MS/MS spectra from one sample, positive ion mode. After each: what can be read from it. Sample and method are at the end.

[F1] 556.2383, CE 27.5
85.0289;7.2
103.0544;6.2 "C8H7+"
122.0363;5.6
128.0621;5.8
129.0698;18.4 "C10H9+"
131.0491;13.9 "C9H7O+"
137.0596;100.0 "C8H9O2+"
143.0489;3.9 "C10H7O+"
153.0544;6.5 "C8H9O3+"
157.0645;17.0 "C11H9O+"
160.0516;4.3
163.0752;5.9 "C10H11O2+"
174.0671;7.1
175.0752;35.4 "C11H11O2+"
187.0752;34.2 "C12H11O2+"
189.0908;32.2 "C12H13O2+"
205.0863;4.1 "C12H13O3+"
209.1533;8.8
217.0856;8.4 "C13H13O3+"
263.1073;4.1 "C18H15O2+"
270.0884;4.1
279.1018;4.9 "C18H15O3+"
283.0957;4.0 "C17H15O4+"
291.1006;8.1 "C19H15O3+"
311.1272;17.1
323.1272;15.0
341.1379;21.2
450.2479;4.8
Assignment: Level 3: C26H34O12 | [M+NH4]+ | COc1cc(C(O)C2COC(c3ccc(OC4OC(CO)C(O)C(O)C4O)c(OC)c3)C2CO)ccc1O or isomer. Class: Lignans, neolignans and related compounds > Lignan glycosides.

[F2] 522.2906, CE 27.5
57.0343;12.5 "C3H5O+"
58.0659;14.9
69.0343;24.8 "C4H5O+"
71.0498;13.3 "C4H7O+"
79.0549;11.5 "C6H7+"
81.0704;24.7 "C6H9+"
85.0291;44.4 "C4H5O2+"
91.0547;16.2 "C7H7+"
93.0704;14.4 "C7H9+"
95.0495;23.1 "C6H7O+"
95.0861;15.1 "C7H11+"
97.0288;20.8 "C5H5O2+"
97.0653;13.0 "C6H9O+"
105.0338;100.0 "C7H5O+"
105.0701;12.4 "C8H9+"
107.0859;21.3 "C8H11+"
109.1013;12.3 "C8H13+"
115.0395;18.5 "C5H7O3+"
119.0858;21.1 "C9H11+"
127.0388;14.5 "C6H7O3+"
131.0854;11.1 "C10H11+"
133.1010;11.5 "C10H13+"
135.1170;18.0 "C10H15+"
149.1325;11.9 "C11H17+"
165.0911;15.1 "C10H13O2+"
175.1482;23.4 "C13H19+"
193.1590;24.0 "C13H21O+"
211.1692;54.2 "C13H23O2+"
Assignment: Likely formula C24H40O11 ([M+NH4]+, ion C24H44NO11+).

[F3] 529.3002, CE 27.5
55.0550;10.2 "C4H7+"
67.0549;16.8 "C5H7+"
69.0706;13.4 "C5H9+"
79.0548;11.7 "C6H7+"
81.0704;22.0 "C6H9+"
91.0548;18.3 "C7H7+"
93.0705;16.1 "C7H9+"
95.0493;6.8 "C6H7O+"
95.0860;17.7 "C7H11+"
105.0702;18.8 "C8H9+"
107.0856;11.1 "C8H11+"
109.0650;6.5 "C7H9O+"
117.0701;6.4 "C9H9+"
119.0856;10.9 "C9H11+"
121.0648;7.3 "C8H9O+"
121.1010;7.3 "C9H13+"
131.0855;13.2 "C10H11+"
133.1010;12.2 "C10H13+"
135.1165;7.3 "C10H15+"
145.1013;7.7 "C11H13+"
147.1169;7.7 "C11H15+"
163.1118;6.2 "C11H15O+"
257.1912;6.2 "C18H25O+"
275.2002;54.4 "C18H27O2+"
293.2105;6.4 "C18H29O3+"
349.1944;6.1
349.2365;100.0 "C21H33O4+"
367.2457;6.5
Assignment: Ion formula C27H45O10+; adduct and structure open.
Possible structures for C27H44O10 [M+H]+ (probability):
- CCC=CCC1C(=O)C=CC1CCCCCCCC(=O)OCC(O)COC1OC(CO)C(O)C(O)C1O 0.11
- something else 0.89

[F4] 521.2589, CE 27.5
55.0550;6.8 "C4H7+"
73.0291;5.4 "C3H5O2+"
81.0705;5.8 "C6H9+"
83.0497;10.9 "C5H7O+"
85.0289;15.5 "C4H5O2+"
93.0704;4.9 "C7H9+"
95.0860;5.2 "C7H11+"
97.0289;5.3 "C5H5O2+"
99.0446;6.1 "C5H7O2+"
99.0807;15.3 "C6H11O+"
107.0858;13.3 "C8H11+"
109.1016;7.1 "C8H13+"
121.1011;10.3 "C9H13+"
125.0962;7.0 "C8H13O+"
133.1009;9.2 "C10H13+"
149.0960;14.9 "C10H13O+"
149.1325;6.8 "C11H17+"
151.1119;9.4 "C10H15O+"
163.1481;6.3 "C12H19+"
167.1430;5.8 "C11H19O+"
169.1223;7.7 "C10H17O2+"
173.1325;6.4 "C13H17+"
191.1431;15.1 "C13H19O+"
204.0657;5.8
205.0697;5.5
209.1534;100.0 "C13H21O2+"
227.1636;34.3 "C13H23O3+"
251.1637;5.3 "C15H23O3+"
Assignment: Ion formula C24H41O12+; adduct and structure open. Likely class: Fatty Acyls.

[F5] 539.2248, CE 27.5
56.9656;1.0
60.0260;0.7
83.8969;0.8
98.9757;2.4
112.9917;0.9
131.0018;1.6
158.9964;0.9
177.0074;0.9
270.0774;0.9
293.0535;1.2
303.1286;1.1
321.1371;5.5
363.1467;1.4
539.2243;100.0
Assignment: Unknown.

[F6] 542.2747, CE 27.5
58.0660;3.6
77.0389;2.6
91.0545;3.0
95.0496;11.1 "C6H7O+"
105.0338;100.0 "C7H5O+"
106.0371;2.6
129.0697;2.8
135.0440;6.8 "C8H7O2+"
143.0853;3.2
148.0755;2.7
155.0850;2.3
167.0858;2.8
168.1020;12.9 "C9H14NO2+"
179.0853;2.4
205.1007;3.4
235.1112;4.1 "C17H15O+"
257.0806;8.8 "C15H13O4+"
263.1060;5.7 "C18H15O2+"
281.1167;4.9 "C18H17O3+"
295.1323;3.3
373.1432;3.8
385.1418;3.3
388.2503;6.9 "C23H34NO4+"
420.2745;8.6
460.2080;3.1
478.2210;7.4 "C28H32NO6+ (C2H8O2 lost)"
510.2464;6.8
542.2781;26.3 "precursor"
Assignment: Likely formula C30H39NO8 ([M+H]+, ion C30H40NO8+).

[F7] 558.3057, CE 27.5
58.0659;13.3 "C3H8N+"
72.0814;2.4 "C4H10N+"
79.0547;2.1 "C6H7+"
91.0547;4.4 "C7H7+"
95.0497;3.2 "C6H7O+"
105.0338;15.9 "C7H5O+"
105.0701;3.1 "C8H9+"
107.0496;2.1 "C7H7O+"
108.0809;5.0 "C7H10N+"
117.0702;3.9 "C9H9+"
129.0699;3.0 "C10H9+"
131.0856;2.2 "C10H11+"
141.0700;2.1 "C11H9+"
143.0856;2.0 "C11H11+"
155.0847;2.0
167.0858;2.4 "C13H11+"
179.0850;2.2 "C14H11+"
188.1064;1.9 "C12H14NO+"
193.1006;2.1 "C15H13+"
205.1011;2.2 "C16H13+"
354.2054;2.3 "C22H28NO3+"
372.2166;9.9 "C22H30NO4+"
386.2322;3.2 "C23H32NO4+"
404.2427;31.7 "C23H34NO5+"
436.2693;24.9 "C24H38NO6+"
508.2311;2.1
526.2493;2.0
558.3076;100.0 "precursor"
Assignment: Likely formula C31H43NO8 ([M+H]+, ion C31H44NO8+). Likely class: Prenol lipids.
Possible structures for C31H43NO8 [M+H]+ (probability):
- CCN1CC2(COC)CCC(O)C34C1C(C(OC)C23)C1(OC(=O)c2ccccc2)CC(OC)C2CC4(O)C1C2O 0.14
- something else 0.86

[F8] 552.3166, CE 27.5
55.0550;2.1 "C4H7+"
56.0503;2.4 "C3H6N+"
57.0707;2.8 "C4H9+"
58.0659;7.1 "C3H8N+"
79.0548;2.1 "C6H7+"
84.0814;1.9 "C5H10N+"
85.0288;2.1 "C4H5O2+"
91.0548;2.4 "C7H7+"
95.0497;1.8 "C6H7O+"
96.0810;2.4 "C6H10N+"
100.1124;6.6 "C6H14N+"
105.0338;3.0 "C7H5O+"
105.0701;1.9 "C8H9+"
107.0493;11.0 "C7H7O+"
108.0810;5.7 "C7H10N+"
129.0697;2.4 "C10H9+"
131.0854;2.1 "C10H11+"
140.1067;1.8 "C8H14NO+"
182.1535;2.0 "C11H20NO+"
210.1480;2.0
210.2212;2.7 "C14H28N+"
228.2317;1.9 "C14H30NO+"
246.2424;1.8 "C14H32NO2+"
432.2380;13.4 "C24H34NO6+"
450.2483;2.6 "C24H36NO7+"
460.2693;3.4 "C26H38NO6+ (C3H8O3 lost)"
534.3048;12.6 "C29H44NO8+ (H2O lost)"
552.3162;100.0 "precursor"
Assignment: Ion formula probably C29H46NO9+.

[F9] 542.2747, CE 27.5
58.0660;3.6
77.0389;2.6
91.0545;3.0
95.0496;11.1 "C6H7O+"
105.0338;100.0 "C7H5O+"
106.0371;2.6
129.0697;2.8
135.0440;6.8 "C8H7O2+"
143.0853;3.2
148.0755;2.7
155.0850;2.3
167.0858;2.8
168.1020;12.9 "C9H14NO2+"
179.0853;2.4
205.1007;3.4
235.1112;4.1 "C17H15O+"
257.0806;8.8 "C15H13O4+"
263.1060;5.7 "C18H15O2+"
281.1167;4.9 "C18H17O3+"
295.1323;3.3
373.1432;3.8
385.1418;3.3
388.2503;6.9 "C23H34NO4+"
420.2745;8.6
460.2080;3.1
478.2210;7.4 "C28H32NO6+ (C2H8O2 lost)"
510.2464;6.8
542.2781;26.3 "precursor"
Assignment: Likely formula C30H39NO8 ([M+H]+, ion C30H40NO8+).

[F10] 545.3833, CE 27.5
55.0550;33.5 "C4H7+"
67.0550;82.0 "C5H7+"
69.0706;21.2 "C5H9+"
79.0548;75.7 "C6H7+"
81.0341;50.7 "C5H5O+"
81.0704;73.3 "C6H9+"
83.0861;25.8 "C6H11+"
85.0290;21.7 "C4H5O2+"
91.0547;66.7 "C7H7+"
93.0703;71.1 "C7H9+"
95.0496;34.2 "C6H7O+"
95.0860;44.3 "C7H11+"
105.0702;44.6 "C8H9+"
107.0858;34.0 "C8H11+"
109.1015;17.4 "C8H13+"
119.0856;33.0 "C9H11+"
121.1013;32.8 "C9H13+"
129.0697;13.4 "C10H9+"
131.0855;27.9 "C10H11+"
133.1012;23.9 "C10H13+"
135.1167;16.3 "C10H15+"
145.1011;14.1 "C11H13+"
147.1167;19.8 "C11H15+"
157.1010;13.2 "C12H13+"
193.1222;46.5 "C12H17O2+"
211.1325;48.3 "C12H19O3+"
527.3723;22.5 "C33H51O5+ (H2O lost)"
545.3837;100.0 "precursor"
Assignment: Ion formula C33H53O6+; adduct and structure open.

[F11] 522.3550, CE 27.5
55.0551;2.1
60.0816;15.9 "C3H10N+"
67.0550;3.1
69.0706;3.3
71.0736;6.5
81.0703;2.0
83.0860;2.0
86.0969;50.1 "C5H12N+"
98.9845;4.6 "H4O4P+"
104.1072;82.2 "C5H14NO+"
124.9998;29.1 "C2H6O4P+"
184.0731;100.0 "C5H15NO4P+"
504.3432;8.5 "C26H51NO6P+ (H2O lost)"
522.3546;23.4 "precursor"
Assignment: Level 3: LPC 18:1 | C26H52NO7P | [M+H]+.

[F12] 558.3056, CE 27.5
56.0503;1.3 "C3H6N+"
58.0659;6.7 "C3H8N+"
72.0814;1.5 "C4H10N+"
79.0550;1.2
91.0549;2.6 "C7H7+"
95.0497;1.6 "C6H7O+"
98.0967;1.3 "C6H12N+"
102.0918;1.6 "C5H12NO+"
105.0338;7.0 "C7H5O+"
105.0706;1.2
107.0495;1.8 "C7H7O+"
108.0810;4.4 "C7H10N+"
117.0701;1.7 "C9H9+"
121.0648;1.4 "C8H9O+"
122.0965;1.3 "C8H12N+"
129.0701;2.2 "C10H9+"
131.0860;1.3 "C10H11+"
155.0853;1.4 "C12H11+"
167.0857;1.2
181.1014;1.2
205.1015;1.4 "C16H13+"
354.2091;1.6
386.2321;11.1 "C23H32NO4+"
400.2497;1.3 "C24H34NO4+"
418.2582;31.7 "C24H36NO5+"
436.2691;18.2 "C24H38NO6+"
540.2953;1.7 "C31H42NO7+ (H2O lost)"
558.3057;100.0 "precursor"
Assignment: Ion formula C31H44NO8+; adduct and structure open. Likely class: Prenol lipids.

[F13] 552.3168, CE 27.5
56.0502;2.0 "C3H6N+"
58.0659;7.9 "C3H8N+"
72.0814;1.3 "C4H10N+"
85.0290;1.4 "C4H5O2+"
91.0546;2.3 "C7H7+"
96.0811;1.7 "C6H10N+"
105.0703;1.2 "C8H9+"
107.0494;2.7 "C7H7O+"
108.0810;2.9 "C7H10N+"
117.0704;1.5 "C9H9+"
122.0965;1.3 "C8H12N+"
129.0695;2.2 "C10H9+"
131.0853;1.7 "C10H11+"
140.1071;3.1 "C8H14NO+"
143.0857;1.4 "C11H11+"
155.0851;1.8 "C12H11+"
167.0848;1.4 "C13H11+"
223.1331;1.4 "C13H19O3+"
294.1850;2.1 "C20H24NO+"
324.1941;1.4
354.2067;1.2
366.2068;1.2
384.2161;4.2 "C20H32O7+•"
398.2308;1.9 "C21H34O7+•"
416.2425;15.6 "C24H34NO5+"
434.2525;7.4 "C24H36NO6+"
534.3058;7.5 "C29H44NO8+ (H2O lost)"
552.3161;100.0 "precursor"
Assignment: Likely formula C29H45NO9 ([M+H]+, ion C29H46NO9+).

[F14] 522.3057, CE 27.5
58.0659;12.4 "C3H8N+"
61.0292;2.7
69.0341;5.7 "C4H5O+"
72.0814;2.4
73.0290;2.1
81.0341;2.6
81.0706;2.0
84.0817;2.2
85.0289;11.5 "C4H5O2+"
97.0287;4.3 "C5H5O2+"
105.0705;2.1
129.0703;2.1
135.0443;3.4
139.0392;3.3
143.0864;2.2
145.0499;2.1
163.0391;2.6
178.0861;9.2 "C10H12NO2+"
181.0500;2.7
181.1006;2.0
324.2313;8.1 "C22H30NO+"
342.2054;3.9 "C21H28NO3+"
342.2419;25.8 "C22H32NO2+"
360.1436;8.1
360.2174;2.2
504.2949;92.5 "C28H42NO7+ (H2O lost)"
505.2968;4.1
522.3066;100.0 "precursor"
Assignment: Likely formula C28H43NO8 ([M+H]+, ion C28H44NO8+). Likely class: Prenol lipids.

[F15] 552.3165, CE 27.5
55.0550;1.9 "C4H7+"
56.0503;2.1 "C3H6N+"
58.0659;6.5 "C3H8N+"
71.0498;3.5 "C4H7O+"
81.0705;1.8 "C6H9+"
85.0289;6.1 "C4H5O2+"
91.0547;2.8 "C7H7+"
93.0704;1.8 "C7H9+"
96.0810;2.2 "C6H10N+"
105.0702;3.8 "C8H9+"
107.0495;3.0 "C7H7O+"
107.0858;2.0 "C8H11+"
108.0810;3.1 "C7H10N+"
117.0700;2.0 "C9H9+"
119.0856;6.0 "C9H11+"
129.0696;2.6 "C10H9+"
131.0857;2.1 "C10H11+"
133.1011;7.0 "C10H13+"
140.1068;4.0 "C8H14NO+"
155.0855;1.9 "C12H11+"
175.1479;17.9 "C13H19+"
193.1587;2.9 "C13H21O+"
209.1530;4.2 "C13H21O2+"
384.2166;5.3
416.2425;17.5 "C24H34NO5+"
434.2536;7.3 "C24H36NO6+"
534.3058;7.3 "C29H44NO8+ (H2O lost)"
552.3161;100.0 "precursor"
Assignment: Ion formula C29H46NO9+; adduct and structure open.

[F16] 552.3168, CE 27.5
56.0503;2.0 "C3H6N+"
58.0660;7.1 "C3H8N+"
72.0816;1.4 "C4H10N+"
79.0549;1.3 "C6H7+"
84.0815;1.4 "C5H10N+"
85.0289;1.3 "C4H5O2+"
91.0547;2.4 "C7H7+"
96.0814;2.0 "C6H10N+"
102.0918;1.2 "C5H12NO+"
105.0703;1.9 "C8H9+"
107.0495;2.5 "C7H7O+"
108.0812;2.4 "C7H10N+"
114.0916;1.1 "C6H12NO+"
117.0703;1.7 "C9H9+"
129.0701;1.7 "C10H9+"
131.0857;1.5 "C10H11+"
140.1069;2.9 "C8H14NO+"
143.0861;2.0 "C11H11+"
155.0855;1.6 "C12H11+"
167.0861;1.1 "C13H11+"
294.1861;1.5 "C20H24NO+"
354.2061;1.8
384.2170;4.1
386.2337;1.2 "C23H32NO4+"
416.2427;16.0 "C24H34NO5+"
434.2524;6.4 "C24H36NO6+"
534.3060;6.8 "C29H44NO8+ (H2O lost)"
552.3163;100.0 "precursor"
Assignment: Likely formula C29H45NO9 ([M+H]+, ion C29H46NO9+).

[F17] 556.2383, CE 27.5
85.0288;5.3
103.0547;5.6 "C8H7+"
122.0361;5.4
129.0699;17.6 "C10H9+"
131.0491;15.6 "C9H7O+"
137.0596;100.0 "C8H9O2+"
153.0543;6.7 "C8H9O3+"
157.0645;20.2 "C11H9O+"
160.0517;5.0
163.0755;5.0 "C10H11O2+"
174.0676;8.3
175.0752;34.4 "C11H11O2+"
187.0751;38.8 "C12H11O2+"
189.0907;35.6 "C12H13O2+"
205.0860;4.8 "C12H13O3+"
207.1015;3.9 "C12H15O3+"
209.1536;10.0
217.0852;9.8 "C13H13O3+"
219.0805;3.9 "C16H11O+"
263.1072;4.1 "C18H15O2+"
270.0885;4.9
271.0959;3.9 "C16H15O4+"
279.1014;5.7 "C18H15O3+"
291.1015;8.7 "C19H15O3+"
311.1270;20.1
323.1274;18.4
341.1383;24.3
450.2484;10.3
Assignment: C26H34O12, [M+NH4]+: COc1cc(C(O)C2COC(c3ccc(OC4OC(CO)C(O)C(O)C4O)c(OC)c3)C2CO)ccc1O or an isomer (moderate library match). Class: Lignans, neolignans and related compounds > Lignan glycosides.

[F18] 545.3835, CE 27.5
55.0551;35.9 "C4H7+"
67.0549;79.2 "C5H7+"
69.0706;22.8 "C5H9+"
79.0548;75.4 "C6H7+"
81.0341;46.1 "C5H5O+"
81.0705;78.7 "C6H9+"
83.0497;12.8 "C5H7O+"
83.0862;28.4 "C6H11+"
85.0288;26.5 "C4H5O2+"
91.0547;67.0 "C7H7+"
93.0703;75.4 "C7H9+"
95.0496;37.7 "C6H7O+"
95.0860;50.4 "C7H11+"
105.0702;49.9 "C8H9+"
107.0858;37.9 "C8H11+"
109.1015;21.8 "C8H13+"
117.0699;15.4 "C9H9+"
119.0856;34.3 "C9H11+"
121.1012;36.8 "C9H13+"
131.0854;24.2 "C10H11+"
133.1011;22.4 "C10H13+"
135.1167;18.6 "C10H15+"
145.1011;17.6 "C11H13+"
147.1167;21.5 "C11H15+"
193.1223;47.7 "C12H17O2+"
211.1324;43.9 "C12H19O3+"
527.3731;27.8 "C33H51O5+ (H2O lost)"
545.3844;100.0 "precursor"
Assignment: Ion formula C33H53O6+; adduct and structure open.

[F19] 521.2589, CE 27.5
55.0550;6.0 "C4H7+"
67.0549;5.1 "C5H7+"
69.0342;5.2 "C4H5O+"
71.0500;4.8 "C4H7O+"
81.0706;7.9 "C6H9+"
85.0288;9.5 "C4H5O2+"
93.0705;7.0 "C7H9+"
95.0861;10.2 "C7H11+"
97.0290;7.7 "C5H5O2+"
107.0859;15.5 "C8H11+"
109.1017;7.2 "C8H13+"
121.1014;10.3 "C9H13+"
127.0393;5.0 "C6H7O3+"
127.1118;13.6 "C8H15O+"
133.1014;14.7 "C10H13+"
135.1163;5.4 "C10H15+"
137.0960;5.2 "C9H13O+"
137.1323;5.3 "C10H17+"
147.1169;4.6 "C11H15+"
149.0959;27.1 "C10H13O+"
149.1328;13.0 "C11H17+"
151.1113;4.6 "C10H15O+"
163.1479;8.8 "C12H19+"
165.1269;6.3 "C11H17O+"
173.1327;15.7 "C13H17+"
191.1432;25.7 "C13H19O+"
209.1538;21.4 "C13H21O2+"
227.1637;100.0 "C13H23O3+"
Assignment: Ion formula C24H41O12+; adduct and structure open. Likely class: Fatty Acyls.

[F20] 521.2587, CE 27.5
58.0659;11.5
69.0342;18.3 "C4H5O+"
69.0705;8.2 "C5H9+"
73.0292;9.7 "C3H5O2+"
81.0704;8.7 "C6H9+"
85.0290;29.5 "C4H5O2+"
91.0547;9.2 "C7H7+"
93.0704;35.1 "C7H9+"
95.0496;48.7 "C6H7O+"
97.0287;21.0 "C5H5O2+"
97.0652;9.1 "C6H9O+"
99.0444;12.0 "C5H7O2+"
105.0700;11.6 "C8H9+"
107.0859;35.0 "C8H11+"
109.0650;14.4 "C7H9O+"
115.0755;13.8 "C6H11O2+"
119.0855;11.4 "C9H11+"
121.1013;100.0 "C9H13+"
133.0496;8.5 "C5H9O4+"
133.1011;17.7 "C10H13+"
145.0494;8.6 "C6H9O4+"
147.1164;11.5 "C11H15+"
153.0909;18.8 "C9H13O2+"
163.1479;20.2 "C12H19+"
173.1327;11.5 "C13H17+"
191.1429;27.1 "C13H19O+"
209.1534;78.8 "C13H21O2+"
227.1639;31.1 "C13H23O3+"
Assignment: Likely formula C24H40O12 ([M+H]+, ion C24H41O12+).

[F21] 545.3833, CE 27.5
55.0550;40.8 "C4H7+"
67.0549;78.9 "C5H7+"
69.0706;20.8 "C5H9+"
79.0548;48.3 "C6H7+"
81.0341;25.6 "C5H5O+"
81.0704;69.5 "C6H9+"
83.0862;21.9 "C6H11+"
91.0546;44.3 "C7H7+"
93.0703;46.5 "C7H9+"
95.0496;27.3 "C6H7O+"
95.0860;45.0 "C7H11+"
97.1015;25.1 "C7H13+"
105.0702;35.4 "C8H9+"
107.0859;30.3 "C8H11+"
109.1013;28.7 "C8H13+"
117.0702;19.8 "C9H9+"
119.0856;30.9 "C9H11+"
121.1012;21.3 "C9H13+"
125.0961;18.3 "C8H13O+"
131.0854;27.1 "C10H11+"
133.1012;23.1 "C10H13+"
145.1009;23.4 "C11H13+"
227.1271;17.1 "C12H19O4+"
267.1590;24.6 "C15H23O4+"
301.2519;24.8 "C21H33O+"
453.3353;18.2 "C30H45O3+ (C3H8O3 lost)"
527.3726;64.2 "C33H51O5+ (H2O lost)"
545.3862;100.0 "precursor"
Assignment: Ion formula C33H53O6+; adduct and structure open.

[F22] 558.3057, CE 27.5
56.0503;4.0 "C3H6N+"
58.0659;8.1 "C3H8N+"
71.0498;1.0
72.0814;1.0
77.0393;1.3 "C6H5+"
91.0545;1.1
95.0496;3.4 "C6H7O+"
105.0338;28.3 "C7H5O+"
105.0702;1.1
108.0810;5.0 "C7H10N+"
122.0966;1.8 "C8H12N+"
124.1124;1.6 "C8H14N+"
129.0699;1.6 "C10H9+"
141.0699;1.4 "C11H9+"
143.0857;1.4 "C11H11+"
152.1069;1.2 "C9H14NO+"
154.1222;2.1 "C9H16NO+"
155.0852;2.0 "C12H11+"
167.0855;1.2 "C13H11+"
181.1017;1.0
193.1010;1.0
386.2336;1.0
418.2591;1.2 "C24H36NO5+"
436.2700;1.4 "C24H38NO6+"
508.2686;2.4 "C30H38NO6+ (CH6O2 lost)"
526.2806;1.0
540.2951;13.7 "C31H42NO7+ (H2O lost)"
558.3054;100.0 "precursor"
Assignment: Ion formula C31H44NO8+; adduct and structure open. Likely class: Prenol lipids.

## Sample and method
Organism listed for the study: Aconitum carmichaelii
Mass spectrometer: Q Exactive
Data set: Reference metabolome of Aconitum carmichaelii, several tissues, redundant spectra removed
